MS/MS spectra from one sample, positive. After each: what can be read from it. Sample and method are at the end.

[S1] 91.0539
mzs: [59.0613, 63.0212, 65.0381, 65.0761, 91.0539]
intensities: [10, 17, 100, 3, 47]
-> Ion formula C7H7+; adduct and structure open. Retention time: 102.0 min.
Peaks: 65.0381 C5H5+ loss of C2H2 | 91.0539 precursor

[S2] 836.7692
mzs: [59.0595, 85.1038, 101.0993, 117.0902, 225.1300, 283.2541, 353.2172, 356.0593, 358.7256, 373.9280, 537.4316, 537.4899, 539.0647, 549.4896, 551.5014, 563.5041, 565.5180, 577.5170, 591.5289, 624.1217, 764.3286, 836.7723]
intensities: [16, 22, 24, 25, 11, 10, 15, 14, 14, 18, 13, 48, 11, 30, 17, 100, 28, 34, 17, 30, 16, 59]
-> triacylglycerol; TG 49:1; C52H98O6; [M+NH4]+. Only the total of carbons and double bonds is known. Retention time: 103.4 min.
Peaks: 117.0902 C6H13O2+ | 537.4899 C34H65O4+ | 549.4896 C35H65O4+ | 551.5014 C35H67O4+ | 563.5041 C36H67O4+ | 565.5180 C36H69O4+ | 577.5170 C37H69O4+ | 836.7723 precursor

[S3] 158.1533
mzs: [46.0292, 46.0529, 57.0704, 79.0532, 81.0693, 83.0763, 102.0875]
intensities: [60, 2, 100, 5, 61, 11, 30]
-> C9H20NO+; most likely C9H19NO as [M+H]+. No structure assigned. Retention time: 107.1 min.
Peaks: 46.0292 CH4NO+ | 57.0704 C4H9+ | 79.0532 C6H7+ loss of C3H13NO | 81.0693 C6H9+ loss of C3H11NO

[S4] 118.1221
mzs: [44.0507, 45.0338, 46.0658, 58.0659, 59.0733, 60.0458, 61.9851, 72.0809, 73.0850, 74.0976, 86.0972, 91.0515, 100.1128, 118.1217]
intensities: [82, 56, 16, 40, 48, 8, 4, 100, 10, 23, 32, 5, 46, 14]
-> [M+H]+ of N,N-Diethylethanolamine (C6H15NO); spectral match. OCCN(CC)CC. Retention time: 107.2 min.
Peaks: 45.0338 C2H5O+ loss of C4H11N | 46.0658 C2H8N+ loss of C4H8O | 58.0659 C3H8N+ loss of C3H8O | 72.0809 C4H10N+ loss of C2H6O | 100.1128 C6H14N+ loss of H2O | 118.1217 precursor

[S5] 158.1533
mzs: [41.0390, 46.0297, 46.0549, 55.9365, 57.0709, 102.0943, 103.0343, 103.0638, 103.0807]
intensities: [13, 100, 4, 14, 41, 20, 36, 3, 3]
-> C9H20NO+; most likely C9H19NO as [M+H]+. No structure assigned. Likely class: Carboxylic acids and derivatives. Retention time: 107.8 min.
Peaks: 41.0390 C3H5+ | 46.0297 CH4NO+ | 57.0709 C4H9+

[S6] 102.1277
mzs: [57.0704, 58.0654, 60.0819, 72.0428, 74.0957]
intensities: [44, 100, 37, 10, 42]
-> C6H16N+; most likely C6H15N as [M+H]+. No structure assigned. Retention time: 108.2 min.
Chance of each structure for C6H15N [M+H]+: 0.37 N-propan-2-ylpropan-1-amine, CCCNC(C)C | 0.16 methanidyl(3-methylbutyl)azanium, [CH2-][NH2+]CCC(C)C | 0.07 Triethylamine, CCN(CC)CC | 0.40 not listed
Peaks: 57.0704 C4H9+ loss of C2H7N | 58.0654 C3H8N+ loss of C3H8 | 74.0957 C4H12N+ loss of C2H4

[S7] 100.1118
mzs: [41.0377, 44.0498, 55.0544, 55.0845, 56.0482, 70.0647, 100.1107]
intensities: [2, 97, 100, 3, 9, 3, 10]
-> C6H14N+; most likely C6H13N as [M+H]+. No structure assigned. Retention time: 111.1 min.
Chance of each structure for C6H13N [M+H]+: 0.06 CC1CCCCN1 | 0.04 Hexamethyleneimine, C1CCCNCC1 | 0.03 4-Methylpiperidine, CC1CCNCC1 | 0.87 not listed
Peaks: 44.0498 C2H6N+ loss of C4H8 | 55.0544 C4H7+ loss of C2H7N

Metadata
Species: Homo sapiens
Mass spectrometer: 6545 Q-TOF LC/MS
Study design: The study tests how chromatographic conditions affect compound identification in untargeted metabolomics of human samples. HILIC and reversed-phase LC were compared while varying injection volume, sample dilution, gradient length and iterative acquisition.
Dose: 10 uL injection
Gradient duration: 120 min
Dataset: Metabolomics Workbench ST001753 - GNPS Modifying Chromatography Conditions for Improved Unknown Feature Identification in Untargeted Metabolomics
Keywords: GNPS
MassIVE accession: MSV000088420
